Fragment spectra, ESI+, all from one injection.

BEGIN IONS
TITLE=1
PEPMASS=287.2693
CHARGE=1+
226.2168 100 C14H28NO+
287.2695 19 precursor
270.2430 13 C16H32NO2+
END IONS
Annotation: Ion C16H35N2O2+, likely [M+H]+ of C16H34N2O2; structure open. (p = 0.99). It comes off at 4.2 min.
Possible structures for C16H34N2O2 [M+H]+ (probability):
N-[2-(2-hydroxyethylamino)ethyl]dodecanamide, CCCCCCCCCCCC(=O)NCCNCCO, p=0.46
other, p=0.54

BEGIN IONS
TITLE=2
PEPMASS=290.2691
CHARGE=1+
290.2694 100 precursor
242.2481 34 C15H32NO+
60.0449 12 C2H6NO+
74.0604 8 C3H8NO+
122.0812 7 C4H12NO3+
88.0758 6 C4H10NO+
58.0657 5 C3H8N+
56.0501 4 C3H6N+
57.0704 4 C4H9+
118.0865 4 C5H12NO2+
272.2585 4 C16H34NO2+
254.2485 3 C16H32NO+
71.0859 2 C5H11+
86.0601 2 C4H8NO+
197.0115 1
END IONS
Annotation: Ion C16H36NO3+, likely [M+H]+ of C16H35NO3; structure open. Likely class: Organonitrogen compounds. (p = 0.88). It comes off at 4.4 min.
Possible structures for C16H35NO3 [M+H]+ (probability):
N,N-bis(2-hydroxyethyl)dodecan-1-amine oxide, CCCCCCCCCCCC[N+]([O-])(CCO)CCO, p=0.49
other, p=0.51

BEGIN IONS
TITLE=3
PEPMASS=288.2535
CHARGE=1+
106.0863 100 C4H12NO2+
88.0758 61 C4H10NO+
227.2008 22 C14H27O2+
288.2538 20 precursor
70.0655 8 C4H8N+
END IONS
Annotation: Lauryl diethanolamide, C16H33NO3, [M+H]+, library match (level 2). SMILES CCCCCCCCCCCC(=O)N(CCO)CCO Chain, branch and double-bond positions are not determined. Belongs to Fatty Acyls. It comes off at 4.7 min.

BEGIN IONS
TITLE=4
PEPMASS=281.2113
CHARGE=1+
281.2117 100 precursor
263.2009 58 C17H27O2+
71.0859 30 C5H11+
151.1120 30 C10H15O+
99.0806 23 C6H11O+
95.0856 17 C7H11+
109.1014 16 C8H13+
137.0961 13 C9H13O+
81.0703 13 C6H9+
67.0548 13 C5H7+
93.0700 13 C7H9+
107.0856 10 C8H11+
147.1169 8 C11H15+
83.0857 8 C6H11+
95.0492 8 C6H7O+
97.1014 7 C7H13+
119.0855 7 C9H11+
135.1165 6 C10H15+
149.0964 6 C10H13O+
69.0704 6 C5H9+
165.1279 6 C11H17O+
55.0548 5 C4H7+
121.1016 5 C9H13+
91.0543 5 C7H7+
81.0337 5 C5H5O+
79.0544 4 C6H7+
245.1933 4
133.1013 4 C10H13+
125.0966 4 C8H13O+
263.2290 4
105.0701 4 C8H9+
153.1270 4 C10H17O+
57.0704 3 C4H9+
107.0496 3 C7H7O+
163.1128 3 C11H15O+
57.0340 3 C3H5O+
END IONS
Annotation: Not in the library, but it fragments like FA 18:3;O offset by -14.0157 = -CH2. Formula C17H28O3, [M+H]+. Likely change: one CH2 fewer (demethylated form or lower homolog). The scaffold is a hypothesis. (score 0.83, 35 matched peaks). It comes off at 4.8 min.

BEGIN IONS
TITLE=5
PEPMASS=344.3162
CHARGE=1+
60.0449 100 C2H6NO+
308.2952 36 C20H38NO+
241.2363 14
67.0546 10 C5H7+
278.2841 7 C19H36N+
81.0703 5 C6H9+
69.0703 4 C5H9+
END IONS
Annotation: Ion C20H42NO3+, likely [M+H]+ of C20H41NO3; structure open. (p = 0.96). It comes off at 5.0 min.

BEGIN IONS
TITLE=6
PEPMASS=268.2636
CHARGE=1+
268.2640 100 precursor
98.0602 24 C5H8NO+
86.0601 13 C4H8NO+
240.2038 9
245.0682 7
153.9036 6
85.1013 5 C6H13+
77.9911 5
END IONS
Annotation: Ion C17H34NO+, likely [M+H]+ of C17H33NO; structure open. (p = 0.94). It comes off at 5.1 min.
Possible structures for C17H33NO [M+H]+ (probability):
1-tridecylpyrrolidin-2-one, CCCCCCCCCCCCCN1CCCC1=O, p=0.41
other, p=0.59

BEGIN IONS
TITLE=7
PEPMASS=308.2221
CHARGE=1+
192.1383 100 C12H18NO+
290.2116 83 C18H28NO2+
164.1072 53 C10H14NO+
308.2228 20 precursor
107.0857 14 C8H11+
71.0858 14 C5H11+
125.0961 13 C8H13O+
99.0805 12 C6H11O+
67.0546 10 C5H7+
135.0804 9 C9H11O+
262.2135 8
109.1011 7 C8H13+
79.0544 7 C6H7+
81.0699 7 C6H9+
97.1010 6 C7H13+
80.0499 6 C5H6N+
95.0860 5 C7H11+
56.9654 5
150.0243 5
219.8247 4
55.0548 4 C4H7+
177.0141 4
112.0014 4
END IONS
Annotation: Ion C18H30NO3+, likely [M+H]+ of C18H29NO3; structure open. (p = 0.92). It comes off at 5.1 min.

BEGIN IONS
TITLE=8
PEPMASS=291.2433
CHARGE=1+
141.1021 100 C7H13N2O+
291.2430 95 precursor
81.0701 82 C6H9+
231.2106 67 C17H27+
149.1326 61 C11H17+
95.0855 59 C7H11+
135.1169 59 C10H15+
98.0966 54 C6H12N+
121.1012 51 C9H13+
107.0856 46 C8H11+
87.0554 41 C3H7N2O+
109.1012 40 C8H13+
61.0401 33
248.2381 31 C17H30N+
175.1478 27 C13H19+
69.0702 23 C5H9+
93.0698 22 C7H9+
123.1167 20 C9H15+
161.1325 18 C12H17+
274.2162 15 C18H28NO+
133.1010 14 C10H13+
137.1323 14 C10H17+
163.1483 13 C12H19+
147.1166 13 C11H15+
83.0856 12 C6H11+
119.0856 11 C9H11+
227.0970 11
97.1016 10 C7H13+
111.1170 9 C8H15+
91.0544 8 C7H7+
105.0697 8 C8H9+
209.1654 8 C12H21N2O+
99.0554 7 C4H7N2O+
79.0545 6 C6H7+
245.1052 6
155.1181 6 C8H15N2O+
END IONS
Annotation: Ion formula probably C18H31N2O+. (p = 0.89). It comes off at 5.1 min.

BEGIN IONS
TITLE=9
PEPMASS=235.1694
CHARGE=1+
235.1695 100 precursor
179.1067 24 C11H15O2+
57.0704 18 C4H9+
217.1953 5
95.0856 4 C7H11+
81.0702 3 C6H9+
109.1016 3 C8H13+
67.0547 2 C5H7+
133.1014 2 C10H13+
135.1170 2 C10H15+
121.1010 2 C9H13+
161.1320 2 C12H17+
123.1168 2 C9H15+
119.0859 2 C9H11+
147.1169 1 C11H15+
123.0436 1 C7H7O2+
93.0700 1 C7H9+
107.0855 1 C8H11+
END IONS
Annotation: Ion C15H23O2+, likely [M+H]+ of C15H22O2; structure open. (p = 0.99). It comes off at 5.3 min.
Possible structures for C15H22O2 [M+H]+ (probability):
3,5-Ditert-butyl-4-hydroxybenzaldehyde, CC(C)(C)c1cc(C=O)cc(C(C)(C)C)c1O, p=0.22
3,5-Di-tert-butylsalicylaldehyde, CC(C)(C)c1cc(C=O)c(O)c(C(C)(C)C)c1, p=0.13
3,5-Di-tert-butylbenzoic acid, CC(C)(C)c1cc(C(=O)O)cc(C(C)(C)C)c1, p=0.04
other, p=0.61

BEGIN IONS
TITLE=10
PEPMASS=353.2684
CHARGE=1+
183.1383 100 C11H19O2+
251.2373 54 C17H31O+
169.1588 52 C11H21O+
95.0857 47 C7H11+
81.0701 47 C6H9+
353.2691 39 precursor
141.1275 27 C9H17O+
57.0704 26 C4H9+
67.0548 23 C5H7+
69.0703 23 C5H9+
71.0859 22 C5H11+
109.1014 22 C8H13+
57.0340 20 C3H5O+
121.1014 17 C9H13+
83.0858 15 C6H11+
93.0701 15 C7H9+
279.2321 14 C18H31O2+
135.1171 14 C10H15+
123.1168 12 C9H15+
142.9382 10
261.2220 10 C18H29O+
97.1014 10 C7H13+
55.0549 9 C4H7+
153.1281 8 C10H17O+
107.0856 8 C8H11+
79.0547 8 C6H7+
243.2097 7
145.1011 7 C11H13+
85.0650 7 C5H9O+
83.0493 5 C5H7O+
97.0650 5 C6H9O+
149.0965 5 C10H13O+
71.0132 4 C3H3O2+
129.8794 4
END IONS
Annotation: Composition C21H37O4+; not identified further. (p = 1.00). It comes off at 5.4 min.

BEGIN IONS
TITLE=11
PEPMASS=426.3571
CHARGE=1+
85.0286 100 C4H5O2+
426.3578 42 precursor
60.0813 11 C3H10N+
89.0597 9
71.0859 7 C5H11+
57.0704 6 C4H9+
133.0859 5
END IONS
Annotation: Composition C25H48NO4+; not identified further. Likely class: Fatty Acyls. (p = 1.00). It comes off at 5.8 min.

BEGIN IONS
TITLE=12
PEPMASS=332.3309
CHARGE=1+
332.3316 100 precursor
91.0543 44 C7H7+
240.2689 23 C16H34N+
58.0657 16 C3H8N+
119.0858 5 C9H11+
89.0598 5
57.0704 4 C4H9+
71.0858 3 C5H11+
85.1012 2 C6H13+
END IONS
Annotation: Benzyl-dimethyl-tetradecylammonium, CCCCCCCCCCCCCC[N+](C)(C)Cc1ccccc1 or a close isomer (C23H42N, [M]+). Likely class: Benzene and substituted derivatives. (p = 0.96). It comes off at 5.9 min.
Possible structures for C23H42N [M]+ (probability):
Benzyl-dimethyl-tetradecylammonium, CCCCCCCCCCCCCC[N+](C)(C)Cc1ccccc1, p=0.96
other, p=0.04

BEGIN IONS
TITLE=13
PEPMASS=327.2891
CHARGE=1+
81.0701 100 C6H9+
97.1013 91 C7H13+
95.0856 91 C7H11+
57.0704 89 C4H9+
71.0859 80 C5H11+
83.0857 77 C6H11+
95.0159 70
69.0703 61 C5H9+
109.1012 60 C8H13+
245.2262 60 C18H29+
89.0598 50
263.2371 49 C18H31O+
155.1427 49 C10H19O+
299.2584 45 C18H35O3+
67.0546 41 C5H7+
123.1169 38 C9H15+
141.1274 35 C9H17O+
111.1167 34 C8H15+
281.2481 32 C18H33O2+
253.2522 28 C17H33O+
147.1168 28 C11H15+
121.1013 27 C9H13+
55.0548 26 C4H7+
133.1011 25 C10H13+
85.1013 24 C6H13+
135.1165 23 C10H15+
93.0700 22 C7H9+
107.0857 21 C8H11+
119.0855 21 C9H11+
133.0857 20
163.1485 19 C12H19+
161.1326 19 C12H17+
179.1430 17 C12H19O+
149.1324 17 C11H17+
175.1477 17 C13H19+
137.0962 15 C9H13O+
END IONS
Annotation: Composition C20H39O3+; not identified further. (p = 1.00). It comes off at 6.0 min.
Possible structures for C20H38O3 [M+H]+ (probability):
ethyl 8-(3-octyloxiran-2-yl)octanoate, CCCCCCCCC1OC1CCCCCCCC(=O)OCC, p=0.05
other, p=0.95

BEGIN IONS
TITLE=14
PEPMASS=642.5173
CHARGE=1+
89.0599 100 C4H9O2+
133.0860 71 C6H13O3+
71.0859 43 C5H11+
85.1013 38 C6H13+
57.0704 36 C4H9+
177.1121 14 C8H17O4+
87.0442 9 C4H7O2+
73.0650 7 C4H9O+
73.0286 6 C3H5O2+
117.0907 6 C6H13O2+
99.1169 5 C7H15+
221.1404 4
END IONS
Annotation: Ion C33H72NO10+, likely [M+NH4]+ of C33H68O10; structure open. Likely class: Organooxygen compounds. (p = 0.97). It comes off at 6.2 min.
Possible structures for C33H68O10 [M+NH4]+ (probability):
CCCCCCCCCCCCCCCOCCOCCOCCOCCOCCOCCOCCOCCOCCO, p=0.30
other, p=0.70

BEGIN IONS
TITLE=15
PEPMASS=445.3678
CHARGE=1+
427.3585 100 C29H47O2+
191.1069 41 C12H15O2+
95.0856 32 C7H11+
135.0806 27 C9H11O+
109.1013 26 C8H13+
107.0856 22 C8H11+
81.0701 22 C6H9+
71.0859 21 C5H11+
445.3684 21 precursor
287.2014 21 C19H27O2+
409.3463 20 C29H45O+
123.1170 20 C9H15+
69.0703 19 C5H9+
175.1121 17 C12H15O+
83.0857 16 C6H11+
97.1012 14 C7H13+
147.1170 13 C11H15+
173.0966 13 C12H13O+
145.1015 13 C11H13+
149.1329 12 C11H17+
57.0704 12 C4H9+
111.1170 12 C8H15+
135.1170 12 C10H15+
121.1013 9 C9H13+
105.0701 9 C8H9+
159.1174 8 C12H15+
85.1013 8 C6H13+
137.1324 7 C10H17+
157.1017 7 C12H13+
151.1481 7 C11H19+
161.0959 7 C11H13O+
391.3363 7 C29H43+
93.0703 7 C7H9+
120.9658 7
179.1798 6 C13H23+
185.1323 6 C14H17+
END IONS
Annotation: Ion C29H49O3+, likely [M+H]+ of C29H48O3; structure open. Likely class: Steroids and steroid derivatives. (p = 0.95). It comes off at 6.6 min.

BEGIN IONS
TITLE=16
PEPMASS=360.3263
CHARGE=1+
105.0700 100 C8H9+
122.0964 92 C8H12N+
360.3261 80 precursor
57.0703 7 C4H9+
85.1014 6 C6H13+
71.0859 6 C5H11+
END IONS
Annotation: Ion C24H42NO+, likely [M+H]+ of C24H41NO; structure open. Likely class: Fatty Acyls. (p = 0.99). It comes off at 7.0 min.
Possible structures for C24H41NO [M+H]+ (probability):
C16 0 N-Acyl 2-phenylethylamine, CCCCCCCCCCCCCCCC(=O)NCCc1ccccc1, p=0.30
other, p=0.70

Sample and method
Source: Homo sapiens
Instrument: Q Exactive
Treatment: bacteriophage therapy with antibiotics
Time: day 3
Method: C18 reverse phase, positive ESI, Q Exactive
Clinical group: Staphylococcus aureus device infection
Material: skin swab
Extract: ethanol-water (1:1)
Project: Bacteriophage
MassIVE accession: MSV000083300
